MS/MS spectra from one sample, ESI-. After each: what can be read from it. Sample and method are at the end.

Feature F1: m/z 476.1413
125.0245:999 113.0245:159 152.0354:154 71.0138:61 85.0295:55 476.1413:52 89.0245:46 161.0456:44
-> Best ion formula, uncertain: C19H26NO13-. CE 27.5.

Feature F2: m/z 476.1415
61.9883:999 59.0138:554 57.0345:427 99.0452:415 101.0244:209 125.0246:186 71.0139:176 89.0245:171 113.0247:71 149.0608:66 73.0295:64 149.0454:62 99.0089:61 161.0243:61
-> Assigned ions: 59.0138 C2H3O2-, 57.0345 C3H5O-. Best ion formula, uncertain: C19H26NO13-. CE 27.5.

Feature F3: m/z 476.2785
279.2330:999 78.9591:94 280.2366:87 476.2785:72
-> [M-H]- of LPE 18:2, C23H44NO7P (rule-based lipid annotation). CE 27.5.
